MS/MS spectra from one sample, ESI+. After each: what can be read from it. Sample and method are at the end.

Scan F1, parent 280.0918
63.0531 / 42
77.1085 / 83
86.0968 / 122 C5H12N+
104.1074 / 779 C5H14NO+ choline
210.9697 / 60
221.0184 / 999 C5H11NaO6P+ (*CCOP(=O)([O-])OCC(O)CO)
280.0920 / 467 C8H20NNaO6P+ precursor
Glycero-3-phosphocholine, C[N+](C)(C)CCOP(=O)([O-])OCC(O)CO; C8H20NO6P, [M+Na]+. No standard was run. Class: Glycerophospholipids. Observed at 17 s.
Structure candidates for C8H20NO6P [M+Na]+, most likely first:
  Glycero-3-phosphocholine, C[N+](C)(C)CCOP(=O)([O-])OCC(O)CO 0.98
  other 0.02

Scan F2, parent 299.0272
65.0393 / 90 C5H5+
93.0340 / 157 C6H5O+
108.0448 / 47 C6H6NO+
116.0279 / 168 C3H6N3S+
120.0446 / 238 C7H6NO+
136.0394 / 233 C7H6NO2+
138.0551 / 51 C7H8NO2+
148.0506 / 286 C7H6N3O+
184.0064 / 999 C7H6NO3S+
299.0267 / 358 C10H11N4O3S2+ precursor
Likely formula C10H10N4O3S2 ([M+H]+, ion C10H11N4O3S2+). Class: Benzene and substituted derivatives. Observed at 154 s.
Structure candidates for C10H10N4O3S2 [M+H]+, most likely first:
  Cc1nnc(NS(=O)(=O)c2ccc(NC=O)cc2)s1 (in silico) 0.22
  other 0.78

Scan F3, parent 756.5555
77.0082 / 69
86.0970 / 168 C5H12N+
89.0450 / 44
120.9864 / 46
169.8266 / 44
184.0735 / 999 C5H15NO4P+
189.8413 / 41
308.0276 / 109
455.4716 / 55
492.4306 / 48
phosphatidylcholine; PC 34:3; C42H78NO8P; [M+H]+. Observed at 198 s.

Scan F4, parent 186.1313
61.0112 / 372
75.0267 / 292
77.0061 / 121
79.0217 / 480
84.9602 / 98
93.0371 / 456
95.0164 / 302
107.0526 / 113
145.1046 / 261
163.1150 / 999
Unknown. Observed at 203 s.

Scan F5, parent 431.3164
109.1018 / 75 C8H13+
121.1015 / 146 C9H13+
147.1174 / 94 C11H15+
157.1008 / 188 C12H13+
159.1174 / 104 C12H15+
175.1128 / 80 C12H15O+
253.1953 / 562 C19H25+
271.2056 / 999 C19H27O+
355.2639 / 101 C24H35O2+ loss of C3H8O2
413.3058 / 282 C27H41O3+ loss of H2O
Ion formula C27H43O4+; adduct and structure open. Class: Steroids and steroid derivatives. Observed at 210 s.

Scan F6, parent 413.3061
121.1014 / 129 C9H13+
133.1015 / 99 C10H13+
147.1169 / 152 C11H15+
157.1013 / 189 C12H13+
159.1165 / 130 C12H15+
171.1173 / 90 C13H15+
253.1953 / 999 C19H25+
271.2057 / 797 C19H27O+
395.2933 / 97
413.3106 / 100 C27H41O3+ precursor
Ion formula C27H41O3+; adduct and structure open. Class: Steroids and steroid derivatives. Observed at 211 s.

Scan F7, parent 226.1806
81.0705 / 285 C6H9+
83.0862 / 367 C6H11+
93.0703 / 159 C7H9+
95.0859 / 245 C7H11+
97.1016 / 205 C7H13+
107.0861 / 227 C8H11+
121.1016 / 230 C9H13+
163.1485 / 349 C12H19+ loss of CH5NO2
180.1748 / 718 C12H22N+ loss of CH2O2
226.1802 / 999 C13H24NO2+ precursor
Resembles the [M+H-H2O]+ spectrum of FA 13:1;O2 (m/z 227.1642); the precursor differs by +HN -O. That gives C13H24NO2+. Suggests O replaced by NH (such as acid to amide). Treat the relationship as a lead only. Observed at 227 s.

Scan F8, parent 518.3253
86.0972 / 193 C5H12N+
104.1074 / 648 C5H14NO+
125.0000 / 54 C2H6O4P+
184.0734 / 999 C5H15NO4P+
307.9562 / 63
500.3135 / 61 C26H47NO6P+ loss of H2O
518.3224 / 83 C26H49NO7P+ precursor
LPC 18:3, C26H48NO7P, [M+H]+; lysophosphatidylcholine by its class-specific fragments. The chain is known only by its carbons and double bonds. Observed at 254 s.

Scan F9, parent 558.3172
60.0506 / 47
67.0548 / 59 C5H7+
86.0969 / 173 C5H12N+
93.0418 / 45
104.1075 / 999 C5H14NO+
128.8288 / 44
146.9817 / 153 C2H5NaO4P+
307.9793 / 98
375.2505 / 151 C21H36NaO4+
499.2432 / 397 C23H41NaO8P+ loss of C3H9N
Likely formula C26H50NO8P ([M+Na]+, ion C26H50NNaO8P+). Class: Glycerophospholipids. Observed at 254 s.

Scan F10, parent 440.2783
60.0819 / 51 C3H10N+
76.9921 / 52
86.0973 / 193 C5H12N+
88.9241 / 41
104.1075 / 972 C5H14NO+
184.0735 / 999 C5H15NO4P+
198.8402 / 40
257.2116 / 70 C15H29O3+
307.9794 / 55
440.2783 / 138 C20H43NO7P+ precursor
[M+H]+ of LPC 12:0, C20H42NO7P (rule-based lipid annotation). Observed at 257 s.

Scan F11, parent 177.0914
115.0545 / 52 C9H7+ loss of C2H6O2
117.0701 / 289 C9H9+ loss of C2H4O2
121.0283 / 42 C7H5O2+ loss of C4H8
145.0649 / 956 C10H9O+ loss of CH4O
149.0234 / 909
177.0910 / 999 C11H13O2+ precursor
Ion formula C11H13O2+; adduct and structure open. Observed at 258 s.

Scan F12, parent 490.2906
86.0969 / 160 C5H12N+
104.1075 / 999 C5H14NO+
146.9822 / 141 C2H5NaO4P+
285.2427 / 68 C17H33O3+
431.2170 / 491 C19H37NaO7P+ loss of C3H9N
490.2883 / 115 C22H46NNaO7P+ precursor
LPC 14:0, C22H46NO7P, [M+Na]+ (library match). Observed at 285 s.

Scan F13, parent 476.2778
62.0608 / 448 C2H8NO+
67.0550 / 152 C5H7+
79.0551 / 76 C6H7+
81.0704 / 150 C6H9+
93.0705 / 87 C7H9+
95.0861 / 207 C7H11+
119.0860 / 85 C9H11+
121.1012 / 83 C9H13+
304.2622 / 106
335.2582 / 999 C21H35O3+
Fragments are those of a lysophosphatidylethanolamine. Mass fits LPE 18:3, C23H42NO7P, as [M+H]+. Observed at 286 s.

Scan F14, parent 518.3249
60.0816 / 40 C3H10N+
86.0972 / 179 C5H12N+
104.1075 / 579 C5H14NO+
124.9999 / 72 C2H6O4P+
184.0734 / 999 C5H15NO4P+
518.3221 / 75 C26H49NO7P+ precursor
Lipid: LPC 18:3 (C26H48NO7P, [M+H]+). Observed at 287 s.

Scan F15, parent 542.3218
67.0550 / 71 C5H7+
69.0707 / 61 C5H9+
81.0706 / 83 C6H9+
86.0970 / 368 C5H12N+
95.0860 / 88 C7H11+
104.1075 / 56 C5H14NO+
146.9818 / 999 C2H5NaO4P+
337.2739 / 297 C21H37O3+
483.2485 / 440 C23H41NaO7P+ loss of C3H9N
542.3221 / 187 C26H50NNaO7P+ precursor
Likely formula C26H50NO7P ([M+Na]+, ion C26H50NNaO7P+). Class: Glycerophospholipids. Observed at 298 s.

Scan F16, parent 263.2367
67.0549 / 380 C5H7+
81.0705 / 611 C6H9+
95.0860 / 674 C7H11+
109.1015 / 470 C8H13+
121.1014 / 231 C9H13+
123.1171 / 255 C9H15+
133.1014 / 166 C10H13+
135.1169 / 185 C10H15+
245.2261 / 530
263.2370 / 999 C18H31O+ precursor
Ion formula C18H31O+; adduct and structure open. Class: Fatty Acyls. Observed at 302 s.

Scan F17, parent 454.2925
57.0707 / 138 C4H9+
71.0862 / 151 C5H11+
81.0703 / 68 C6H9+
83.0859 / 57 C6H11+
85.1017 / 95 C6H13+
95.0860 / 106 C7H11+
109.1018 / 53 C8H13+
257.2474 / 41
313.2737 / 999 C19H37O3+
[M+H]+ of LPE 16:0, C21H44NO7P (rule-based lipid annotation). The spectrum gives chain length, not branching or attachment site. Observed at 306 s.

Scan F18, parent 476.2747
120.9663 / 161
195.0033 / 96 C3H9NaO6P+
313.2736 / 382 C19H37O3+
415.2226 / 253 C19H37NaO6P+ loss of C2H7NO
433.2327 / 999 C19H39NaO7P+ loss of C2H5N
476.2745 / 209 C21H44NNaO7P+ precursor
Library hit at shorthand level: LPE 16:0 | C21H44NO7P | [M+Na]+. (lysophosphatidylethanolamine). Observed at 310 s.

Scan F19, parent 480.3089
67.0550 / 65 C5H7+
69.0705 / 107 C5H9+
81.0705 / 81 C6H9+
83.0860 / 107 C6H11+
95.0862 / 132 C7H11+
97.1018 / 93 C7H13+
109.1017 / 65 C8H13+
121.1014 / 75 C9H13+
308.2946 / 486
339.2894 / 999 C21H39O3+
lysophosphatidylethanolamine; LPE 18:1; C23H46NO7P; [M+H]+. Observed at 311 s.

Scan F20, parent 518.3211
86.0970 / 146 C5H12N+
104.1074 / 999 C5H14NO+
146.9818 / 168 C2H5NaO4P+
313.2737 / 86 C19H37O3+
459.2481 / 488 C21H41NaO7P+ loss of C3H9N
518.3218 / 117 C24H50NNaO7P+ precursor
LPC 16:0, C24H50NO7P, [M+Na]+ (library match). Observed at 312 s.

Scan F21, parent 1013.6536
86.0970 / 151 C5H12N+
104.1074 / 999 C5H14NO+
146.9818 / 128 C2H5NaO4P+
313.2738 / 77 C19H37O3+
459.2482 / 364
518.3218 / 300
Ion formula C48H100N2NaO14P2+; adduct and structure open. Observed at 313 s.

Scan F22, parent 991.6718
60.0816 / 50 C3H10N+
86.0971 / 170 C5H12N+
104.1074 / 871 C5H14NO+
125.0000 / 43 C2H6O4P+
184.0734 / 999 C5H15NO4P+
478.3291 / 76 C24H49NO6P+
496.3400 / 394
Ion formula C48H101N2O14P2+; adduct and structure open. Class: Glycerophospholipids. Observed at 313 s.

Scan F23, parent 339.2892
55.0551 / 209 C4H7+
67.0549 / 186 C5H7+
69.0706 / 451 C5H9+
81.0705 / 314 C6H9+
83.0862 / 317 C6H11+
95.0861 / 357 C7H11+
97.1017 / 280 C7H13+
109.1016 / 196 C8H13+
121.1014 / 187 C9H13+
339.2893 / 999 C21H39O3+ precursor
Ion formula C21H39O3+; adduct and structure open. Class: Glycerolipids. May be an in-source fragment. Co-elutes with F19, which gives this ion as a fragment: possibly formed in the source. Observed at 314 s.

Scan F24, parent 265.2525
69.0706 / 489 C5H9+
81.0705 / 558 C6H9+
83.0861 / 491 C6H11+
95.0861 / 572 C7H11+
97.1018 / 417 C7H13+
109.1016 / 416 C8H13+
121.1015 / 744 C9H13+
135.1171 / 589 C10H15+
247.2424 / 556 C18H31+ loss of H2O
265.2527 / 999 C18H33O+ precursor
Ion formula C18H33O+; adduct and structure open. Class: Fatty Acyls. Observed at 315 s.

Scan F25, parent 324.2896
62.0608 / 999 C2H8NO+
67.0549 / 123 C5H7+
69.0705 / 68 C5H9+
81.0704 / 144 C6H9+
95.0860 / 145 C7H11+
109.1016 / 80 C8H13+
307.2630 / 341
324.2894 / 244 C20H38NO2+ precursor
[M+H]+ of NAE 18:2, C20H37NO2. Observed at 315 s.

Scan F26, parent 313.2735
57.0343 / 92 C3H5O+
57.0707 / 376 C4H9+
69.0705 / 84 C5H9+
71.0862 / 381 C5H11+
81.0705 / 144 C6H9+
83.0861 / 129 C6H11+
85.1018 / 200 C6H13+
95.0861 / 181 C7H11+
109.1016 / 100 C8H13+
313.2735 / 999 C19H37O3+ precursor
Ion formula C19H37O3+; adduct and structure open. Class: Glycerolipids. Observed at 317 s.

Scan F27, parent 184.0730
60.0816 / 111 C3H10N+
71.0734 / 24
86.0970 / 485 C5H12N+ loss of H3PO4
115.9643 / 45
125.0000 / 304 C2H6O4P+ loss of C3H9N
133.9746 / 25
184.0733 / 999 C5H15NO4P+ precursor
Ion formula C5H15NO4P+; adduct and structure open. Observed at 317 s.

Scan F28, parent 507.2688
57.0707 / 152 C4H9+
71.0862 / 147 C5H11+
95.0859 / 82 C7H11+
176.9924 / 528 C3H7NaO5P+
195.0029 / 999 C3H9NaO6P+
269.0398 / 82
313.2734 / 646
415.2218 / 125 C19H37NaO6P+ loss of C3H8O3
489.2588 / 87 C22H43NaO8P+ loss of H2O
507.2697 / 688 C22H45NaO9P+ precursor
[M+Na]+ of LPG 16:0, C22H45O9P. Observed at 319 s.

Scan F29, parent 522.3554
60.0816 / 65 C3H10N+
86.0970 / 230 C5H12N+
87.1003 / 58
104.1074 / 999 C5H14NO+
105.1107 / 298
124.9999 / 91 C2H6O4P+
184.0734 / 992 C5H15NO4P+
185.0770 / 367
186.0778 / 296
506.3525 / 85
Fragments are those of a lysophosphatidylcholine. Mass fits LPC 18:1, C26H52NO7P, as [M+H]+. Double-bond position and branching are not determined. Observed at 320 s.

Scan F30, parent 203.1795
81.0706 / 95 C6H9+
95.0860 / 198 C7H11+
105.0703 / 342 C8H9+ loss of C7H14
107.0855 / 96 C8H11+ loss of C7H12
109.1016 / 171 C8H13+ loss of C7H10
119.0859 / 158 C9H11+ loss of C6H12
133.1014 / 152 C10H13+ loss of C5H10
147.1170 / 324 C11H15+ loss of C4H8
161.1325 / 162 C12H17+ loss of C3H6
203.1795 / 999 C15H23+ precursor
Ion formula C15H23+; adduct and structure open. Observed at 322 s.

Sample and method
Study organism: Homo sapiens
Acquired on: Q Exactive
Study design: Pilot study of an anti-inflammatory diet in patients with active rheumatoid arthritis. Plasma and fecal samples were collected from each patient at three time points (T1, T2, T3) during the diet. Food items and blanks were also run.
Sample metadata: method: C18 reverse phase, ESI positive, Q Exactive; extract: methanol-water (1:1)
Study: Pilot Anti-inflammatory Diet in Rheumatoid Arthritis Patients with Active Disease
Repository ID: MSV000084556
